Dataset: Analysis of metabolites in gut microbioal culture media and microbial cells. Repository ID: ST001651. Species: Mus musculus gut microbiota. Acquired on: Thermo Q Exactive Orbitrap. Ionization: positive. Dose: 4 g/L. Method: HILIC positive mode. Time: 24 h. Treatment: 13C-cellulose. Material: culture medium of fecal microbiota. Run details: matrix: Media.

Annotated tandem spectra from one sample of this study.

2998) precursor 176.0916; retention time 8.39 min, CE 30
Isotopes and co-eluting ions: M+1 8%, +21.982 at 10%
> 176.0915 38 (C7H14NO4+ (precursor))
> 160.0061 28
> 133.9906 19
> 130.0862 24 (C6H12NO2+ (loss of CH2O2))
> 128.0706 15 (C6H10NO2+ (loss of CH4O2))
> 116.0707 11 (C5H10NO2+ (loss of C2H4O2))
> 114.0826 47
> 114.0552 6 (C5H8NO2+ (loss of C2H6O2))
> 114.0010 11
> 113.0792 10
> 112.0759 100 (C6H10NO+ (loss of CH2O2 + H2O))
> 90.0554 11 (C3H8NO2+ (loss of C4H6O2))
> 87.0446 37 (C4H7O2+ (loss of C3H7NO2))
> 70.0658 28 (C4H8N+)
Best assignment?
Likely formula C7H13NO4 ([M+H]+, ion C7H14NO4+). Likely class: Carboxylic acids and derivatives.

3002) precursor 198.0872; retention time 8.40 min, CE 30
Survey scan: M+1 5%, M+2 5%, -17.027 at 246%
> 198.0869 62 (C8H12N3O3+ (precursor))
> 196.0714 16
> 182.0558 7 (C7H8N3O3+ (loss of CH4))
> 180.0765 5 (C8H10N3O2+ (loss of H2O))
> 156.0766 21 (C6H10N3O2+ (loss of C2H2O))
> 153.1020 7
> 153.0849 8
> 152.0816 100 (C7H10N3O+ (loss of CH2O2))
> 150.0661 6 (C7H8N3O+ (loss of CH4O2))
> 137.0708 8 (C7H9N2O+ (loss of CH3NO2))
> 110.0714 12 (C5H8N3+ (loss of C3H4O3))
> 105.0701 8
> 72.0815 5 (C4H10N+)
> 70.0658 9 (C4H8N+)
Best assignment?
Likely formula C8H11N3O3 ([M+H]+, ion C8H12N3O3+). Likely class: Carboxylic acids and derivatives.
Ranked candidates for C8H11N3O3 [M+H]+: 3-(2-acetyl-1H-imidazol-5-yl)-2-aminopropanoic acid, CC(=O)c1ncc(CC(N)C(=O)O)[nH]1: 7% | N-Acetylhistidine, CC(=O)NC(Cc1cnc[nH]1)C(=O)O: 6% | other: 87%

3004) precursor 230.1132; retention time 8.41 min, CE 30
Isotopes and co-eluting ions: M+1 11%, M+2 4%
> 230.1130 14 (C9H16N3O4+ (precursor))
> 213.0866 10 (C9H13N2O4+ (loss of NH3))
> 185.0918 15 (C8H13N2O3+ (loss of CH3NO))
> 184.0424 8
> 155.0449 6 (C6H7N2O3+ (loss of C3H9NO))
> 133.0606 5 (C4H9N2O3+ (loss of C5H7NO))
> 127.0502 5 (C5H7N2O2+)
> 115.0867 4 (C5H11N2O+)
> 99.0920 7 (C5H11N2+)
> 71.0692 5
> 70.0658 100 (C4H8N+)
Which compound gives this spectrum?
Likely formula C9H15N3O4 ([M+H]+, ion C9H16N3O4+).
Ranked candidates for C9H15N3O4 [M+H]+: prolylasparagine, NC(=O)CC(NC(=O)C1CCCN1)C(=O)O: 18% | other: 82%

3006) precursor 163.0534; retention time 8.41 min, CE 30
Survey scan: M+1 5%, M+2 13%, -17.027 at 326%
> 163.0534 8 (C5H11N2O2S+ (precursor))
> 147.0303 5
> 146.0268 100 (C5H8NO2S+ (loss of NH3))
> 144.9993 6
> 122.0271 12 (C3H8NO2S+ (loss of C2H3N))
> 118.0322 8 (C4H8NOS+ (loss of CH3NO))
> 117.9780 4
> 117.0548 5
> 116.0707 10 (C5H10NO2+ (loss of HNS))
> 102.0552 13 (C4H8NO2+ (loss of CH3NS))
> 100.0219 55 (C4H6NS+ (loss of CH5NO2))
> 74.0607 4 (C3H8NO+ (loss of C2H3NOS))
> 74.0066 5 (C2H4NS+ (loss of C3H7NO2))
> 60.0452 4 (C2H6NO+)
Which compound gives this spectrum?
Composition C5H11N2O2S+; not identified further. Likely class: Carboxylic acids and derivatives.
Ranked candidates for C5H10N2O2S [M+H]+: 2-amino-3-(2-iminoethylsulfanyl)propanoic acid, N=CCSCC(N)C(=O)O: 15% | NCC1NC(C(=O)O)CS1 (in silico): 5% | other: 80%

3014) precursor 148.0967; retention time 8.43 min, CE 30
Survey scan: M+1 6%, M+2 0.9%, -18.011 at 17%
> 148.0966 43 (C6H14NO3+ (precursor))
> 146.0269 16
> 130.0862 16 (C6H12NO2+ (loss of H2O))
> 106.0501 34 (C3H8NO3+ (loss of C3H6))
> 102.0916 100 (C5H12NO+ (loss of CH2O2))
> 102.0176 6
> 101.0171 54
> 100.0219 37
> 86.0687 5
> 85.0653 89 (C5H9O+ (loss of CH5NO2))
> 84.0813 51 (C5H10N+ (loss of CH2O2 + H2O))
> 74.0243 7 (C2H4NO2+ (loss of C4H10O))
> 72.0815 6 (C4H10N+ (loss of C2H4O3))
> 60.0452 21 (C2H6NO+ (loss of C4H8O2))
Best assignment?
Composition C6H14NO3+; not identified further. Likely class: Carboxylic acids and derivatives.

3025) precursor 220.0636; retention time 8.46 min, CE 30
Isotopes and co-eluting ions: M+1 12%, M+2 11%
> 220.0633 7 (C8H14NO4S+ (precursor))
> 218.1129 9
> 176.0915 8 (C7H14NO4+ (loss of CS))
> 175.0618 8
> 174.0582 100 (C7H12NO2S+ (loss of CH2O2))
> 156.0476 5 (C7H10NOS+ (loss of CH2O2 + H2O))
> 132.0113 11 (C4H6NO2S+ (loss of C4H8O2))
> 128.0528 10 (C6H10NS+ (loss of C2H4O4))
> 120.0557 13
> 116.0707 17 (C5H10NO2+)
> 105.0007 7 (C3H5O2S+)
> 102.0553 7 (C4H8NO2+)
> 88.0398 6 (C3H6NO2+)
> 70.0658 11 (C4H8N+)
What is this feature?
Likely formula C8H13NO4S ([M+H]+, ion C8H14NO4S+). Likely class: Carboxylic acids and derivatives.
Ranked candidates for C8H13NO4S [M+H]+: CC1(C)SCC(C(=O)O)NC1C(=O)O (in silico): 12% | CCC(C(=O)O)C1NC(C(=O)O)CS1 (in silico): 3% | other: 85%

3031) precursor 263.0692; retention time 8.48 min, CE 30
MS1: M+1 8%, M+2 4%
> 263.0691 5 (C9H15N2O5S+ (precursor))
> 217.0639 3
> 147.0303 6
> 146.0269 100 (C5H8NO2S+)
> 105.0008 3
> 100.0219 9 (C4H6NS+)
Which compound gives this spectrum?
Likely formula C9H14N2O5S ([M+H]+, ion C9H15N2O5S+). Likely class: Carboxylic acids and derivatives.
Ranked candidates for C9H14N2O5S [M+H]+: CC(NC(=O)C1(C)NC(C(=O)O)CS1)C(=O)O (in silico): 19% | other: 81%

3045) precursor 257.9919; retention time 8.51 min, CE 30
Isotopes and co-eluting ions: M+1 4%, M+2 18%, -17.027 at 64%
> 256.0923 9
> 213.1230 26
> 212.0915 9
> 198.0659 20
> 168.9444 38 (C3H5O2S3+ (loss of C3H7NO2))
> 151.9833 100 (C3H6NO2S2+)
> 148.0335 6
> 122.0271 12 (C3H8NO2S+)
> 112.0759 9 (C6H10NO+)
> 105.9782 7 (C2H4NS2+)
> 105.0007 22 (C3H5O2S+)
> 84.0813 26 (C5H10N+)
> 74.0243 57 (C2H4NO2+)
> 70.0658 15 (C4H8N+)
Which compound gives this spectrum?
Likely formula C6H11NO4S3 ([M+H]+, ion C6H12NO4S3+). Likely class: Carboxylic acids and derivatives.
Ranked candidates for C6H11NO4S3 [M+H]+: NC(CSSSCCC(=O)O)C(=O)O (in silico): 13% | other: 87%

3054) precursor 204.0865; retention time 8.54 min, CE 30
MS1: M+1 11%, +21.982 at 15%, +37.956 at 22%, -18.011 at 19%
> 204.0865 85 (C8H14NO5+ (precursor))
> 187.1075 39
> 170.0810 13
> 161.0377 31
> 160.0426 38
> 158.0811 100 (C7H12NO3+ (loss of CH2O2))
> 142.0862 19 (C7H12NO2+ (loss of CH2O3))
> 141.1021 40
> 140.0705 25 (C7H10NO2+ (loss of CH2O2 + H2O))
> 139.0752 22
> 133.0607 25
> 128.0706 60 (C6H10NO2+ (loss of C2H4O3))
> 114.0551 15 (C5H8NO2+ (loss of C3H6O3))
> 70.0659 19 (C4H8N+)
What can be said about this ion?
Likely formula C8H13NO5 ([M+H]+, ion C8H14NO5+). Likely class: Carboxylic acids and derivatives.

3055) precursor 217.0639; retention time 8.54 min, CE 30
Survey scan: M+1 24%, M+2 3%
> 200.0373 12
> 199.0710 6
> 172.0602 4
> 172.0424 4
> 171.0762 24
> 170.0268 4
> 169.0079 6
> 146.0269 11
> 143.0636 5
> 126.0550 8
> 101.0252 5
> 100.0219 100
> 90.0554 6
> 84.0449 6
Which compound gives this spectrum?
Unassigned.

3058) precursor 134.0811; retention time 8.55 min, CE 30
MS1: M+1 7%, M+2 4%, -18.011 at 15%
> 134.0811 21 (C5H12NO3+ (precursor))
> 132.0655 4
> 116.0708 7 (C5H10NO2+ (loss of H2O))
> 90.0012 3
> 89.0795 7
> 88.0762 100 (C4H10NO+ (loss of CH2O2))
> 87.1003 12
> 86.0969 76
> 86.0606 7 (C4H8NO+ (loss of CH4O2))
> 74.0607 8 (C3H8NO+ (loss of C2H4O2))
> 74.0243 7 (C2H4NO2+ (loss of C3H8O))
> 70.0658 9 (C4H8N+ (loss of CH2O2 + H2O))
> 69.0706 3
> 58.0660 18 (C3H8N+ (loss of C2H4O3))
Identity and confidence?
Likely formula C5H11NO3 ([M+H]+, ion C5H12NO3+). Likely class: Carboxylic acids and derivatives.

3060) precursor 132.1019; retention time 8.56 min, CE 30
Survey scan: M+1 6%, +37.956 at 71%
> 132.1019 5 (C6H14NO2+ (precursor))
> 130.0862 3
> 114.0552 4
> 88.0762 30 (C4H10NO+ (loss of C2H4O))
> 87.1003 6
> 86.0969 100 (C5H12N+ (loss of CH2O2))
> 86.0606 22 (C4H8NO+ (loss of C2H6O))
> 86.0065 6
> 84.0724 4
> 84.0449 6 (C4H6NO+ (loss of C2H8O))
> 74.0243 4 (C2H4NO2+ (loss of C4H10))
> 70.0659 4 (C4H8N+ (loss of C2H6O2))
> 69.0706 5 (C5H9+ (loss of CH5NO2))
> 58.0661 5 (C3H8N+ (loss of C3H6O2))
What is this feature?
Likely formula C6H13NO2 ([M+H]+, ion C6H14NO2+).
Ranked candidates for C6H13NO2 [M+H]+: Leucine, CC(C)CC(N)C(=O)O: 16% | Isoleucine, CCC(C)C(N)C(=O)O: 6% | other: 78%

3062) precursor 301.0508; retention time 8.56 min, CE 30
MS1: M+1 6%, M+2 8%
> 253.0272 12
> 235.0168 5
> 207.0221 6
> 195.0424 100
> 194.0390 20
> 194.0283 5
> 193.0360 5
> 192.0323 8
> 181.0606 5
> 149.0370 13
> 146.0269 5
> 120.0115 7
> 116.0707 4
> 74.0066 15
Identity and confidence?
Not annotated.

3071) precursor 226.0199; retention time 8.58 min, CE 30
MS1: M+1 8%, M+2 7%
> 226.0198 14 (C6H12NO4S2+ (precursor))
> 208.9933 21 (C6H9O4S2+ (loss of NH3))
> 208.0094 8 (C6H10NO3S2+ (loss of H2O))
> 207.0762 18
> 180.0145 38 (C5H10NO2S2+ (loss of CH2O2))
> 166.0609 16
> 136.9724 52 (C3H5O2S2+ (loss of C3H7NO2))
> 120.0115 100 (C3H6NO2S+)
> 118.9621 14 (C3H3OS2+)
> 116.0707 8 (C5H10NO2+)
> 108.9779 23 (C2H5OS2+)
> 92.9831 8 (C2H5S2+)
> 74.0066 55 (C2H4NS+)
> 73.0291 61 (C3H5O2+)
What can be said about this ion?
Likely formula C6H11NO4S2 ([M+H]+, ion C6H12NO4S2+). Likely class: Carboxylic acids and derivatives.
Ranked candidates for C6H11NO4S2 [M+H]+: 2-amino-3-(2-formyloxyethyldisulfanyl)propanoic acid, NC(CSSCCOC=O)C(=O)O: 15% | 2-amino-3-(2-carboxyethyldisulfanyl)propanoic acid, NC(CSSCCC(=O)O)C(=O)O (in silico): 6% | 2-amino-3-(1-carboxyethyldisulfanyl)propanoic acid, CC(SSCC(N)C(=O)O)C(=O)O: 5% | other: 74%

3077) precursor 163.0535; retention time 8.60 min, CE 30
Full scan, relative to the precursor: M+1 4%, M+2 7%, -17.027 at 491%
> 146.0268 100 (C5H8NO2S+ (loss of NH3))
> 144.9993 10
> 120.9955 29
> 120.0114 11 (C3H6NO2S+ (loss of C2H5N))
> 118.0233 23
> 117.9780 9
> 117.0547 14
> 116.0707 37 (C5H10NO2+ (loss of HNS))
> 116.0166 16 (C4H6NOS+ (loss of CH5NO))
> 102.0552 49 (C4H8NO2+ (loss of CH3NS))
> 100.0219 56 (C4H6NS+ (loss of CH5NO2))
> 99.0444 19 (C5H7O2+ (loss of H4N2S))
> 74.0243 9 (C2H4NO2+ (loss of C3H7NS))
> 74.0066 14 (C2H4NS+ (loss of C3H7NO2))
What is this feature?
Composition C5H11N2O2S+; not identified further. Likely class: Carboxylic acids and derivatives.
Ranked candidates for C5H10N2O2S [M+H]+: 2-amino-3-(2-iminoethylsulfanyl)propanoic acid, N=CCSCC(N)C(=O)O: 15% | NCC1NC(C(=O)O)CS1 (in silico): 5% | other: 80%

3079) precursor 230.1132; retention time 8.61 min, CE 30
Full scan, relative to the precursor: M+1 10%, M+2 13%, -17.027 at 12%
> 230.1130 10 (C9H16N3O4+ (precursor))
> 228.1703 12
> 213.0866 8 (C9H13N2O4+ (loss of NH3))
> 187.0711 4 (C7H11N2O4+ (loss of C2H5N))
> 186.0758 7 (C8H12NO4+ (loss of CH4N2))
> 185.0918 19 (C8H13N2O3+ (loss of CH3NO))
> 184.0968 5
> 183.1126 5
> 161.0377 6
> 127.0502 7 (C5H7N2O2+)
> 100.0219 6
> 99.0920 19 (C5H11N2+)
> 71.0692 4
> 70.0658 100 (C4H8N+)
Annotation?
Likely formula C9H15N3O4 ([M+H]+, ion C9H16N3O4+).
Ranked candidates for C9H15N3O4 [M+H]+: prolylasparagine, NC(=O)CC(NC(=O)C1CCCN1)C(=O)O: 18% | other: 82%

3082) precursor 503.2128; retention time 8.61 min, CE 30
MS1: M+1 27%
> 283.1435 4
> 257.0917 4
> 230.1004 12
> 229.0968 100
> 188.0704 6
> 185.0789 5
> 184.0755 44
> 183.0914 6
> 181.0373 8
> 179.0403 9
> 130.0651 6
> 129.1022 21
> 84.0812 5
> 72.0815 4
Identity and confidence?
No confident match or formula.

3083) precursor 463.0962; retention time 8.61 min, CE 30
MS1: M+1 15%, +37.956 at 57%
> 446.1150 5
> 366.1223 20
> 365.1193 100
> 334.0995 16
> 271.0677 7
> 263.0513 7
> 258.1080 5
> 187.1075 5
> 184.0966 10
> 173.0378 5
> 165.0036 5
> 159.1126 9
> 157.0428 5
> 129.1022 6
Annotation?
No confident match or formula.

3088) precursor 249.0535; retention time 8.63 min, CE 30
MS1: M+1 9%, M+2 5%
> 249.0535 4 (C8H13N2O5S+ (precursor))
> 147.0303 5
> 146.0269 100 (C5H8NO2S+)
> 105.0007 4
> 100.0219 9 (C4H6NS+)
> 72.0815 3
Annotation?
Likely formula C8H12N2O5S ([M+H]+, ion C8H13N2O5S+). Likely class: Carboxylic acids and derivatives.
Ranked candidates for C8H12N2O5S [M+H]+: CC1(C(=O)NCC(=O)O)NC(C(=O)O)CS1 (in silico): 16% | O=C(O)CNC(=O)C1CSCC(C(=O)O)N1 (in silico): 3% | other: 81%

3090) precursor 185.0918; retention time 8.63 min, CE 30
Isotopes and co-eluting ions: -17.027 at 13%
> 185.0919 100 (C8H13N2O3+ (precursor))
> 183.0915 53
> 157.0970 29 (C7H13N2O2+ (loss of CO))
> 156.0653 29 (C7H10NO3+ (loss of CH3N))
> 140.1432 25
> 140.0704 62 (C7H10NO2+ (loss of CH3NO))
> 140.0163 27
> 139.0752 41
> 138.0549 28 (C7H8NO2+ (loss of CH5NO))
> 112.0217 35
> 85.0402 79 (C3H5N2O+)
> 84.0449 32 (C4H6NO+)
> 72.0815 30 (C4H10N+)
> 70.0658 91 (C4H8N+)
Identity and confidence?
Composition C8H13N2O3+; not identified further.

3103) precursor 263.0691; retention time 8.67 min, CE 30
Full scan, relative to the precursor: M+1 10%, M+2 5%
> 263.0693 4 (C9H15N2O5S+ (precursor))
> 217.0640 3
> 147.0304 5
> 146.0269 100 (C5H8NO2S+)
> 105.0008 3
> 100.0219 9 (C4H6NS+)
What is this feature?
Likely formula C9H14N2O5S ([M+H]+, ion C9H15N2O5S+). Likely class: Carboxylic acids and derivatives.
Ranked candidates for C9H14N2O5S [M+H]+: CC(NC(=O)C1(C)NC(C(=O)O)CS1)C(=O)O (in silico): 19% | other: 81%

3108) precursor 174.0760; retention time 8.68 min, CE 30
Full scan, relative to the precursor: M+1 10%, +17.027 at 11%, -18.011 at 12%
> 174.0759 18 (C7H12NO4+ (precursor))
> 130.0862 5 (C6H12NO2+ (loss of CO2))
> 129.9957 4
> 129.0739 8
> 128.0706 100 (C6H10NO2+ (loss of CH2O2))
> 116.0707 6 (C5H10NO2+ (loss of C2H2O2))
> 114.0551 22 (C5H8NO2+ (loss of C2H4O2))
> 112.0759 9 (C6H10NO+ (loss of CH2O3))
> 111.0555 9
> 102.0553 5 (C4H8NO2+ (loss of C3H4O2))
> 84.0449 16 (C4H6NO+ (loss of C3H6O3))
> 82.0657 6 (C5H8N+ (loss of C2H4O4))
> 70.0658 17 (C4H8N+)
> 55.0187 5 (C3H3O+)
What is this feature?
Likely formula C7H11NO4 ([M+H]+, ion C7H12NO4+).

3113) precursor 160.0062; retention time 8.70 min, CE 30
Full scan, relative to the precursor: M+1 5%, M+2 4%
> 160.0061 100 (C5H6NO3S+ (precursor))
> 144.0068 5
> 143.0034 99 (C5H5NO2S+•)
> 141.9956 27 (C5H4NO2S+ (loss of H2O))
> 116.0166 5 (C4H6NOS+ (loss of CO2))
> 114.0010 43 (C4H4NOS+ (loss of CH2O2))
> 111.0316 4
> 98.0062 41 (C4H4NS+ (loss of CH2O3))
> 86.0064 6 (C3H4NS+ (loss of C2H2O3))
> 70.0295 3
> 67.0424 6
What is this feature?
Composition C5H6NO3S+; not identified further.

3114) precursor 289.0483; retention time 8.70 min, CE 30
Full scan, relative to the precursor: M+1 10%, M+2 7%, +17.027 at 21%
> 244.0468 10
> 243.0430 91 (C9H11N2O4S+ (loss of CH2O2))
> 225.0324 9 (C9H9N2O3S+ (loss of CH2O2 + H2O))
> 214.0166 26 (C8H8NO4S+ (loss of C2H5NO2))
> 202.0165 9 (C7H8NO4S+ (loss of C3H5NO2))
> 186.0217 100 (C7H8NO3S+)
> 158.0269 20 (C6H8NO2S+)
> 152.9912 10
> 146.0268 10 (C5H8NO2S+)
> 140.0163 70 (C6H6NOS+)
> 132.0113 9 (C4H6NO2S+)
> 130.0498 13 (C5H8NO3+)
> 116.0708 9 (C5H10NO2+)
> 84.0813 11 (C5H10N+)
What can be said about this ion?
Likely formula C10H12N2O6S ([M+H]+, ion C10H13N2O6S+).

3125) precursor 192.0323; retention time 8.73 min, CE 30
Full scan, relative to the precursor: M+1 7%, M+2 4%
> 192.0322 7 (C6H10NO4S+ (precursor))
> 147.0303 5
> 146.0809 5
> 146.0268 100 (C5H8NO2S+ (loss of CH2O2))
> 136.9724 5
> 120.9777 34
> 118.9621 6
> 100.0219 14 (C4H6NS+ (loss of C2H4O4))
> 92.9831 6
> 73.0291 6 (C3H5O2+)
> 55.0187 12 (C3H3O+)
Which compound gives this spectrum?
Likely formula C6H9NO4S ([M+H]+, ion C6H10NO4S+). Likely class: Carboxylic acids and derivatives.
Ranked candidates for C6H9NO4S [M+H]+: thiomorpholine-2,5-dicarboxylic acid, O=C(O)C1CSC(C(=O)O)CN1: 22% | 2-methyl-1,3-thiazolidine-2,4-dicarboxylic acid, CC1(C(=O)O)NC(C(=O)O)CS1: 22% | thiomorpholine-3,5-dicarboxylic acid, O=C(O)C1CSCC(C(=O)O)N1: 6% | 2-(carboxymethyl)-1,3-thiazolidine-4-carboxylic acid, O=C(O)CC1NC(C(=O)O)CS1: 4% | other: 46%

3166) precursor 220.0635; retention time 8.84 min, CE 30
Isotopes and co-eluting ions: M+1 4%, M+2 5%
> 220.0635 23 (C8H14NO4S+ (precursor))
> 203.1024 26
> 203.0371 17 (C8H11O4S+ (loss of NH3))
> 174.0582 100 (C7H12NO2S+ (loss of CH2O2))
> 173.0918 11
> 156.0476 45 (C7H10NOS+ (loss of CH2O2 + H2O))
> 148.0425 37 (C5H10NO2S+ (loss of C3H4O2))
> 131.0161 16 (C5H7O2S+ (loss of C3H7NO2))
> 128.0529 12 (C6H10NS+ (loss of C2H4O4))
> 116.0708 37 (C5H10NO2+)
> 115.0415 18 (C8H5N+•)
> 102.0553 10 (C4H8NO2+)
> 98.0604 12 (C5H8NO+)
> 70.0658 25 (C4H8N+)
What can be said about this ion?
Composition C8H14NO4S+; not identified further. Likely class: Carboxylic acids and derivatives.

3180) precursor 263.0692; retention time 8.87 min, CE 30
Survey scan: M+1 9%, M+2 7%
> 218.1318 8
> 217.0639 9 (C8H13N2O3S+ (loss of CH2O2))
> 215.1285 8
> 189.9988 9
> 175.9832 7
> 147.0304 6
> 146.0269 100 (C5H8NO2S+)
> 133.0147 7
> 132.0113 44 (C4H6NO2S+)
> 113.0347 7 (C4H5N2O2+)
> 100.0219 10 (C4H6NS+)
> 86.0064 6 (C3H4NS+)
> 84.0813 13 (C5H10N+)
> 70.0658 8 (C4H8N+)
What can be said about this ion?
Likely formula C9H14N2O5S ([M+H]+, ion C9H15N2O5S+). Likely class: Carboxylic acids and derivatives.
Ranked candidates for C9H14N2O5S [M+H]+: CC(NC(=O)C1CSCC(C(=O)O)N1)C(=O)O (in silico): 10% | other: 90%

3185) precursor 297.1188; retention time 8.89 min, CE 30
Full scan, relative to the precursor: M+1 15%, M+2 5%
> 297.1189 5 (C12H17N4O5+ (precursor))
> 280.0923 3
> 181.0800 9
> 180.0765 100 (C8H10N3O2+)
> 164.0817 4 (C8H10N3O+)
> 134.0711 4
What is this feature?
Likely formula C12H16N4O5 ([M+H]+, ion C12H17N4O5+).

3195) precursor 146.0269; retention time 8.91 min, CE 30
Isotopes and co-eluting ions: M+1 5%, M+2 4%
> 146.0269 41 (C5H8NO2S+ (precursor))
> 118.0322 4
> 105.0008 4 (C3H5O2S+ (loss of C2H3N))
> 101.0251 5
> 101.0171 12
> 100.0219 100 (C4H6NS+ (loss of CH2O2))
> 98.0605 3
> 72.0815 5
Identity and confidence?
Composition C5H8NO2S+; not identified further. Likely class: Carboxylic acids and derivatives.

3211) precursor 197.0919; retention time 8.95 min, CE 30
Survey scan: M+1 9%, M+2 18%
> 197.0919 70 (C9H13N2O3+ (precursor))
> 195.0318 14
> 180.0654 18 (C9H10NO3+ (loss of NH3))
> 152.0817 17
> 152.0707 15 (C8H10NO2+ (loss of CH3NO))
> 149.0261 19
> 123.0805 12 (C8H11O+ (loss of CH2N2O2))
> 102.0553 100 (C4H8NO2+ (loss of C5H5NO))
> 96.0448 100 (C5H6NO+)
> 83.0609 10 (C4H7N2+)
> 74.0607 14 (C3H8NO+)
> 72.0815 15 (C4H10N+)
> 70.0659 13 (C4H8N+)
> 56.0504 12 (C3H6N+)
Identity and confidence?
Composition C9H13N2O3+; not identified further.

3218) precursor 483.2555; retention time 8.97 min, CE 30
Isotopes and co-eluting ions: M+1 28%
> 483.2556 4 (C21H35N6O7+ (precursor))
> 369.1761 5 (C16H25N4O6+)
> 351.1657 6 (C16H23N4O5+)
> 244.1652 6 (C11H22N3O3+)
> 240.1338 14 (C11H18N3O3+)
> 227.1022 4 (C10H15N2O4+)
> 130.1055 6
> 129.1022 100 (C6H13N2O+)
> 129.0661 3
> 116.0707 7 (C5H10NO2+)
> 84.0813 12 (C5H10N+)
Which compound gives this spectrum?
Likely formula C21H34N6O7 ([M+H]+, ion C21H35N6O7+).
Ranked candidates for C21H34N6O7 [M+H]+: NCCCCC(NC(=O)C(CCC(N)=O)NC(=O)C1CCC(=O)N1)C(=O)N1CCCC1C(=O)O (in silico): 20% | other: 80%

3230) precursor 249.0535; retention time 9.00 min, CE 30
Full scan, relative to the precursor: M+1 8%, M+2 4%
> 249.0534 6 (C8H13N2O5S+ (precursor))
> 230.0478 5
> 203.0482 6 (C7H11N2O3S+ (loss of CH2O2))
> 147.0304 5
> 146.0269 100 (C5H8NO2S+)
> 132.0113 7 (C4H6NO2S+)
> 105.0008 3
> 100.0219 10 (C4H6NS+)
Which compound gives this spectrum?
Composition C8H13N2O5S+; not identified further.

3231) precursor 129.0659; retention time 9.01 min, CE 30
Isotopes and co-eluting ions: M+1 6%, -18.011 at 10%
> 129.0658 61 (C5H9N2O2+ (precursor))
> 84.0813 12
> 84.0642 5
> 84.0449 31 (C4H6NO+ (loss of CH3NO))
> 83.0609 100 (C4H7N2+ (loss of CH2O2))
> 82.0657 9
> 74.0243 3
Which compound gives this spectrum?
Composition C5H9N2O2+; not identified further. Likely class: Carboxylic acids and derivatives.
Ranked candidates: Glutamine, NC(=O)CCC(N)C(=O)O as [M+H-H2O]+: 30% | 2-Amino-4-cyanobutanoic acid, N#CCCC(N)C(=O)O as [M+H]+: 17% | 5-amino-3,4-dihydro-2H-pyrrole-2-carboxylic acid, NC1=NC(C(=O)O)CC1 as [M+H]+: 6% | other: 47%
